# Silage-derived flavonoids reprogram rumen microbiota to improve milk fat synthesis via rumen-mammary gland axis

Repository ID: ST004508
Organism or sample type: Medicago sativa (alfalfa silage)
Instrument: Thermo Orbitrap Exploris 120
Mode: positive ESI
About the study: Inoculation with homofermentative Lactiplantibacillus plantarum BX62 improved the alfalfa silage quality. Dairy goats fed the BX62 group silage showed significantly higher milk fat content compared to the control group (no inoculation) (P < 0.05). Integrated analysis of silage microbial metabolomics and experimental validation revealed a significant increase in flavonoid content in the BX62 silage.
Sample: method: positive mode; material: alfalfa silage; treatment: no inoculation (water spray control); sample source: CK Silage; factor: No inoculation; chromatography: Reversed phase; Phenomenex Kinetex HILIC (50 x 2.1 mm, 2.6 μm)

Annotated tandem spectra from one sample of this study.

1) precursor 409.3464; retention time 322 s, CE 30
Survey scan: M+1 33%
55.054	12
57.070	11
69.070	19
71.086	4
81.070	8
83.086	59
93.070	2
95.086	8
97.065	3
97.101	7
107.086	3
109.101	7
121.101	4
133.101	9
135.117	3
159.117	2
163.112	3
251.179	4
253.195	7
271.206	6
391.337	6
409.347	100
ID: Composition C29H45O+; not identified further. Class: Steroids and steroid derivatives.
Peaks: 55.054 = C4H7+; 57.070 = C4H9+; 69.070 = C5H9+; 71.086 = C5H11+; 81.070 = C6H9+; 83.086 = C6H11+; 93.070 = C7H9+; 95.086 = C7H11+; 97.065 = C6H9O+; 97.101 = C7H13+; 107.086 = C8H11+; 109.101 = C8H13+; 121.101 = C9H13+; 133.101 = C10H13+; 135.117 = C10H15+; 159.117 = C12H15+; 163.112 = C11H15O+; 251.179 = C19H23+; 253.195 = C19H25+; 271.206 = C19H27O+; 391.337 = C29H43+ loss of H2O; 409.347 = C29H45O+ precursor

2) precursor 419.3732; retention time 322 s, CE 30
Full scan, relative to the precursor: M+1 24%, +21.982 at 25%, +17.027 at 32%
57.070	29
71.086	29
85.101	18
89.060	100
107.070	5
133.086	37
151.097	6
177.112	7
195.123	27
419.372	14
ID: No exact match. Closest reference: 3,6,9,12-Tetraoxatetracosan-1-ol, CCCCCCCCCCCCOCCOCCOCCOCCO ([M+H]+ 363.3105), shifted by +56.0626 (+C4H8). (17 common, 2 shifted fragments) So [M+H]+ of C24H50O5. Most simply C4H8 more (longer chain), position undetermined.
Peaks: 57.070 = C4H9+; 71.086 = C5H11+; 85.101 = C6H13+; 107.070 = C4H11O3+; 151.097 = C6H15O4+; 195.123 = C8H19O5+; 419.372 = C24H51O5+ precursor

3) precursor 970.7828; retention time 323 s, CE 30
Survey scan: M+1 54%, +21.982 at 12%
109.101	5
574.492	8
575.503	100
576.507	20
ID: Unknown.

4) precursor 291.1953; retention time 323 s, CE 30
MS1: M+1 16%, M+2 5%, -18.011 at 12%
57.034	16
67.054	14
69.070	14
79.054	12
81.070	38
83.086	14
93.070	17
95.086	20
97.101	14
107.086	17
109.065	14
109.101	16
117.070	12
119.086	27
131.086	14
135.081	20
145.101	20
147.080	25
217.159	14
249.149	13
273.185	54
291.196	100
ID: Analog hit: FA 18:2;O3 | [M+H-2H2O]+ | delta -2.0157 | -H2. 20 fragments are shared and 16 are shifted. Ion formula C18H27O3+. The scaffold is a hypothesis.
Peaks: 67.054 = C5H7+; 69.070 = C5H9+; 79.054 = C6H7+; 81.070 = C6H9+; 83.086 = C6H11+; 93.070 = C7H9+; 95.086 = C7H11+; 97.101 = C7H13+; 107.086 = C8H11+; 109.065 = C7H9O+; 109.101 = C8H13+; 117.070 = C9H9+; 119.086 = C9H11+; 131.086 = C10H11+; 135.081 = C9H11O+; 145.101 = C11H13+; 147.080 = C10H11O+; 273.185 = C18H25O2+ loss of H2O; 291.196 = C18H27O3+ precursor

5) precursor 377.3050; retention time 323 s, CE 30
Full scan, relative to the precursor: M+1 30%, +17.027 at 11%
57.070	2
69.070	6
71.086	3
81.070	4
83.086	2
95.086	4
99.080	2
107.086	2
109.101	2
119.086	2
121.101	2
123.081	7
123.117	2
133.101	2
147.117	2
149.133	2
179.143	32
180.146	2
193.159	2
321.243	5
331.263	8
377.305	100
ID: Composition C24H41O3+; not identified further. Class: Fatty Acyls.
Peaks: 57.070 = C4H9+; 69.070 = C5H9+; 71.086 = C5H11+; 81.070 = C6H9+; 83.086 = C6H11+; 95.086 = C7H11+; 99.080 = C6H11O+; 107.086 = C8H11+; 109.101 = C8H13+; 119.086 = C9H11+; 121.101 = C9H13+; 123.081 = C8H11O+; 123.117 = C9H15+; 133.101 = C10H13+; 147.117 = C11H15+; 149.133 = C11H17+; 179.143 = C12H19O+; 193.159 = C13H21O+; 321.243 = C20H33O3+ loss of C4H8; 331.263 = C22H35O2+ loss of C2H6O; 377.305 = C24H41O3+ precursor

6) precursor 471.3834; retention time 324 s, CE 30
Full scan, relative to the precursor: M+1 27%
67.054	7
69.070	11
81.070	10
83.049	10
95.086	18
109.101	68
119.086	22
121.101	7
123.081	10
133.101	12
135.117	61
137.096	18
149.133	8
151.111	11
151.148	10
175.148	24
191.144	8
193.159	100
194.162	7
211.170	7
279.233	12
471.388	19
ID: Tentative composition C31H51O3+.
Peaks: 67.054 = C5H7+; 69.070 = C5H9+; 81.070 = C6H9+; 83.049 = C5H7O+; 95.086 = C7H11+; 109.101 = C8H13+; 119.086 = C9H11+; 121.101 = C9H13+; 123.081 = C8H11O+; 133.101 = C10H13+; 135.117 = C10H15+; 137.096 = C9H13O+; 149.133 = C11H17+; 151.111 = C10H15O+; 151.148 = C11H19+; 175.148 = C13H19+; 191.144 = C13H19O+; 193.159 = C13H21O+; 211.170 = C13H23O2+; 279.233 = C18H31O2+; 471.388 = C31H51O3+ precursor

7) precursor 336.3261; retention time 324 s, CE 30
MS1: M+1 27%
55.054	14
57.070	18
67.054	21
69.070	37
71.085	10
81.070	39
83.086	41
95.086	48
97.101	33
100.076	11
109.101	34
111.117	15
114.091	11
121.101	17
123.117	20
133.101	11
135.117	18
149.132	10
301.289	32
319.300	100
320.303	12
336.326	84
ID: Ion C22H42NO+, likely [M+H]+ of C22H41NO; structure open.
Peaks: 55.054 = C4H7+; 57.070 = C4H9+; 67.054 = C5H7+; 69.070 = C5H9+; 71.085 = C5H11+; 81.070 = C6H9+; 83.086 = C6H11+; 95.086 = C7H11+; 97.101 = C7H13+; 100.076 = C5H10NO+; 109.101 = C8H13+; 111.117 = C8H15+; 114.091 = C6H12NO+; 121.101 = C9H13+; 123.117 = C9H15+; 133.101 = C10H13+; 135.117 = C10H15+; 149.132 = C11H17+; 301.289 = C22H37+ loss of H2O + NH3; 319.300 = C22H39O+ loss of NH3; 336.326 = C22H42NO+ precursor

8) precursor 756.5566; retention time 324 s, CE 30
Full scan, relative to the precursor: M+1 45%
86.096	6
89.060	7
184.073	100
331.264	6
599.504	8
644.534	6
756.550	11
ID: Fragments are those of a phosphatidylcholine. Mass fits PC 34:3, C42H78NO8P, as [M+H]+. Sum composition; the individual chains are not resolved.
Peaks: 86.096 = C5H12N+; 184.073 = C5H15NO4P+; 331.264 = C22H35O2+; 599.504 = C39H67O4+; 756.550 = C42H79NO8P+ precursor

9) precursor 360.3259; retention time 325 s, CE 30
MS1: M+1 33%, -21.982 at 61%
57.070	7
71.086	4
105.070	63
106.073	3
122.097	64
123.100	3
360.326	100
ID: Ion C24H42NO+, likely [M+H]+ of C24H41NO; structure open. Class: Fatty Acyls.
Ranked candidates for C24H41NO [M+H]+: C16 0 N-Acyl 2-phenylethylamine, CCCCCCCCCCCCCCCC(=O)NCCc1ccccc1: 30%; something else: 70%
Peaks: 57.070 = C4H9+; 71.086 = C5H11+; 105.070 = C8H9+; 122.097 = C8H12N+; 360.326 = C24H42NO+ precursor

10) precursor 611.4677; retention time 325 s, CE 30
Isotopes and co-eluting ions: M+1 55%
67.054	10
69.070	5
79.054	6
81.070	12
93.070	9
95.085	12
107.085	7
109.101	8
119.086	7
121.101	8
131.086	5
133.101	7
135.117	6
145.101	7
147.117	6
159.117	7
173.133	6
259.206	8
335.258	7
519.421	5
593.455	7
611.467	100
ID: Composition C39H63O5+; not identified further.
Peaks: 67.054 = C5H7+; 69.070 = C5H9+; 79.054 = C6H7+; 81.070 = C6H9+; 93.070 = C7H9+; 95.085 = C7H11+; 107.085 = C8H11+; 109.101 = C8H13+; 119.086 = C9H11+; 121.101 = C9H13+; 131.086 = C10H11+; 133.101 = C10H13+; 135.117 = C10H15+; 145.101 = C11H13+; 147.117 = C11H15+; 159.117 = C12H15+; 173.133 = C13H17+; 259.206 = C18H27O+; 335.258 = C21H35O3+; 519.421 = C36H55O2+ loss of C3H8O3; 593.455 = C39H61O4+ loss of H2O; 611.467 = C39H63O5+ precursor

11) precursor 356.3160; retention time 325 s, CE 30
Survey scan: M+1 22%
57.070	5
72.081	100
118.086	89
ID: Ion C21H42NO3+, likely [M+H]+ of C21H41NO3; structure open. Class: Carboxylic acids and derivatives.
Ranked candidates for C21H41NO3 [M+H]+: N-Palmitoyl valine, CCCCCCCCCCCCCCCC(=O)NC(C(=O)O)C(C)C: 30%; 2-(hexadecanoylamino)pentanoic acid, CCCCCCCCCCCCCCCC(=O)NC(CCC)C(=O)O: 4%; something else: 66%
Peaks: 57.070 = C4H9+; 72.081 = C4H10N+; 118.086 = C5H12NO2+

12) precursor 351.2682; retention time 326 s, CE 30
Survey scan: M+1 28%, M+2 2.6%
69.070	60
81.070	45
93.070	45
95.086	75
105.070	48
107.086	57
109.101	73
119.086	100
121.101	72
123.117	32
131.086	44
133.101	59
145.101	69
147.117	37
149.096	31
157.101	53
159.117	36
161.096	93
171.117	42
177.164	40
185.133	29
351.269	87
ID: Precursor ion composition C25H35O+; no structure assigned.
Peaks: 69.070 = C5H9+; 81.070 = C6H9+; 93.070 = C7H9+; 95.086 = C7H11+; 105.070 = C8H9+; 107.086 = C8H11+; 109.101 = C8H13+; 119.086 = C9H11+; 121.101 = C9H13+; 123.117 = C9H15+; 131.086 = C10H11+; 133.101 = C10H13+; 145.101 = C11H13+; 147.117 = C11H15+; 149.096 = C10H13O+; 157.101 = C12H13+; 159.117 = C12H15+; 161.096 = C11H13O+; 171.117 = C13H15+; 177.164 = C13H21+; 185.133 = C14H17+; 351.269 = C25H35O+ precursor
